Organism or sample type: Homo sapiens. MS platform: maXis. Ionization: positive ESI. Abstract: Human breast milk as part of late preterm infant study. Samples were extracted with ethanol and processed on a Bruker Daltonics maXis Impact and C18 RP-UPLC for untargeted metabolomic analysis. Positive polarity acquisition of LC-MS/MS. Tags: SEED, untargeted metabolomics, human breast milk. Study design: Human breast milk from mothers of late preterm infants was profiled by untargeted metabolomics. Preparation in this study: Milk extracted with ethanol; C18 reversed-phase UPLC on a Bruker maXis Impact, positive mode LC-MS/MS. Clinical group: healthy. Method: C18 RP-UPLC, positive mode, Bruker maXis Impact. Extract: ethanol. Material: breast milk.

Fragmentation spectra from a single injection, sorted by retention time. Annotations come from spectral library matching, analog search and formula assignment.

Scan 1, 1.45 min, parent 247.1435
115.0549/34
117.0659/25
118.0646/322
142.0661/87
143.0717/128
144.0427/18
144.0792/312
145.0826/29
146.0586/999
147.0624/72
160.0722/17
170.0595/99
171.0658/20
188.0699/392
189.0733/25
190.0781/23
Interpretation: Composition C14H19N2O2+; not identified further. Class: Carboxylic acids and derivatives. (p = 1.00)

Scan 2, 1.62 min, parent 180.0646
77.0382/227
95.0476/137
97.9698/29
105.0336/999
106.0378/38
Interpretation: Composition C9H10NO3+; not identified further. Class: Benzene and substituted derivatives. (p = 1.00)

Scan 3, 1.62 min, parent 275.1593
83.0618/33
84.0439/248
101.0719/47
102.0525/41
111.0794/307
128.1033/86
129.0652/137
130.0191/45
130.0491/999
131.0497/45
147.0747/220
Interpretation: C12H23N2O5+; most likely C12H22N2O5 as [M+H]+. No structure assigned. Class: Carboxylic acids and derivatives. (p = 0.99)

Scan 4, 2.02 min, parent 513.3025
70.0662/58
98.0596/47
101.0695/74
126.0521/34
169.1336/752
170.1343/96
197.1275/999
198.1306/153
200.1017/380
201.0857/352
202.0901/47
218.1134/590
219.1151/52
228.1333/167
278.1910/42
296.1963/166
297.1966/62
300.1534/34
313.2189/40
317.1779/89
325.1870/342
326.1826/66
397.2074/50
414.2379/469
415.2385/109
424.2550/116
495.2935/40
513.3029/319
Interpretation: C23H41N6O7+; most likely C23H40N6O7 as [M+H]+. No structure assigned. Class: Polypeptides. (p = 0.98).
Candidates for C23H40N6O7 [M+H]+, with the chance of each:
- CC(NC(=O)C(CCC(N)=O)NC(=O)C(NC(=O)C1CCCN1C(=O)C(N)C(C)C)C(C)C)C(=O)O (in silico) 21%
- something else 79%

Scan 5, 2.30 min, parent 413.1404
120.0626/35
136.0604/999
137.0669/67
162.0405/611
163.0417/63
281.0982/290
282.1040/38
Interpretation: Level 2: N6-Threonylcarbamoyladenosine | C15H20N6O8 | [M+H]+ | CC(O)C(NC(=O)Nc1ncnc2c1ncn2C1OC(CO)C(O)C1O)C(=O)O. Belongs to Nucleosides, nucleotides, and analogues / Purine nucleosides.

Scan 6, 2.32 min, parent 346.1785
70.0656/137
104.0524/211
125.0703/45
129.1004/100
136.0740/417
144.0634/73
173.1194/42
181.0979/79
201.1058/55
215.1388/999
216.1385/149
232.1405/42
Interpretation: C15H28N3O4S+; most likely C15H27N3O4S as [M+H]+. No structure assigned. (p = 0.96).
Candidates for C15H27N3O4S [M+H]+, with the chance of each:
- Met-Pro-Val, CSCCC(N)C(=O)N1CCCC1C(=O)NC(C(=O)O)C(C)C 49%
- something else 51%

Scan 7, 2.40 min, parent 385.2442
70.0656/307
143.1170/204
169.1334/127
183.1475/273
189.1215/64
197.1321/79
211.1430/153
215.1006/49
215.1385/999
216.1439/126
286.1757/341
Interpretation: C18H33N4O5+; most likely C18H32N4O5 as [M+H]+. No structure assigned. Class: Polypeptides. (p = 0.93)

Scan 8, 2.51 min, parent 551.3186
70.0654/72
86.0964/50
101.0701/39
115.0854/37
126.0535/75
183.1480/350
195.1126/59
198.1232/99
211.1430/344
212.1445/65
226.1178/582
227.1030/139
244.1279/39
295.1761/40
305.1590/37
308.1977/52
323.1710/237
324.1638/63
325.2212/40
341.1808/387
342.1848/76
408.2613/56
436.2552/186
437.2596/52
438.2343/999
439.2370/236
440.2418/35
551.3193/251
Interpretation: C26H43N6O7+; most likely C26H42N6O7 as [M+H]+. No structure assigned. Class: Polypeptides. (p = 0.99).
Candidates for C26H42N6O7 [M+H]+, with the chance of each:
- CCC(C)C(N)C(=O)N1CCCC1C(=O)N1CCCC1C(=O)NC(CCC(N)=O)C(=O)N1CCCC1C(=O)O (in silico) 8%
- CC(C)CC(N)C(=O)N1CCCC1C(=O)N1CCCC1C(=O)NC(CCC(N)=O)C(=O)N1CCCC1C(=O)O (in silico) 4%
- something else 88%

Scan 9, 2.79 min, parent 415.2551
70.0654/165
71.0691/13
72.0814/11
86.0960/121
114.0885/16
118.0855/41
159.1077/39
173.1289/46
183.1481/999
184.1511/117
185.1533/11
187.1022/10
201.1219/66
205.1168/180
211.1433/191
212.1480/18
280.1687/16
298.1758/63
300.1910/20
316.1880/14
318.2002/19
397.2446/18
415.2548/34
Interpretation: C19H35N4O6+; most likely C19H34N4O6 as [M+H]+. No structure assigned. Class: Polypeptides. (p = 1.00).
Candidates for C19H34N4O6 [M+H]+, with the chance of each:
- CCC(C)C(NC(=O)C1CCCN1)C(=O)NC(CO)C(=O)NC(C(=O)O)C(C)C (in silico) 13%
- CC(C)CC(NC(=O)C1CCCN1)C(=O)NC(CO)C(=O)NC(C(=O)O)C(C)C (in silico) 8%
- something else 79%

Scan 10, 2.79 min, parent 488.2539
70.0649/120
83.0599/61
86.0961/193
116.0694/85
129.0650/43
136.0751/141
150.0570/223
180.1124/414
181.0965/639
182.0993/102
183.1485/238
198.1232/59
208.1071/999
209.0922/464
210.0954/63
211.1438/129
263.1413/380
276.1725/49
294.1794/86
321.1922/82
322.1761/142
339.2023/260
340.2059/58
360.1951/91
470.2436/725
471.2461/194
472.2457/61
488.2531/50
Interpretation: C21H38N5O6S+; most likely C21H37N5O6S as [M+H]+. No structure assigned. Class: Polypeptides. (p = 0.98)

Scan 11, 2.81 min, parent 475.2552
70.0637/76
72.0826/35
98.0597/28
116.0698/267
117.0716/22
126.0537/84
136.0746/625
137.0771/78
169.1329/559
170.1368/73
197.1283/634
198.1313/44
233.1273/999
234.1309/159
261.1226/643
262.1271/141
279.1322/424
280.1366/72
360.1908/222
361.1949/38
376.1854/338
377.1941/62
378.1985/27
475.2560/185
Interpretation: C24H35N4O6+; most likely C24H34N4O6 as [M+H]+. No structure assigned. Class: Polypeptides. (p = 0.98).
Candidates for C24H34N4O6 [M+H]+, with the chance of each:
- CC(C)C(N)C(=O)N1CCCC1C(=O)NC(Cc1ccc(O)cc1)C(=O)N1CCCC1C(=O)O (in silico) 23%
- something else 77%

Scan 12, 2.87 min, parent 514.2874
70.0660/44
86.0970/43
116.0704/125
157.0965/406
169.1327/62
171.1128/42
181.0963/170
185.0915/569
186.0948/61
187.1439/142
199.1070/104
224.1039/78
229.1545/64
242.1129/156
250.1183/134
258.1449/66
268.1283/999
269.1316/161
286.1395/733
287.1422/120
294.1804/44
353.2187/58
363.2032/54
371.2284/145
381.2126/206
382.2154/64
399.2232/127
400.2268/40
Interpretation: C23H40N5O8+; most likely C23H39N5O8 as [M+H]+. No structure assigned. Class: Polypeptides. (p = 1.00).
Candidates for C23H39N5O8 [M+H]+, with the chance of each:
- CCC(C)C(NC(=O)C(NC(=O)C1CCCN1C(=O)C(N)CO)C(C)O)C(=O)N1CCCC1C(=O)O (in silico) 7%
- CC(C)CC(NC(=O)C(NC(=O)C1CCCN1C(=O)C(N)CO)C(C)O)C(=O)N1CCCC1C(=O)O (in silico) 4%
- something else 89%
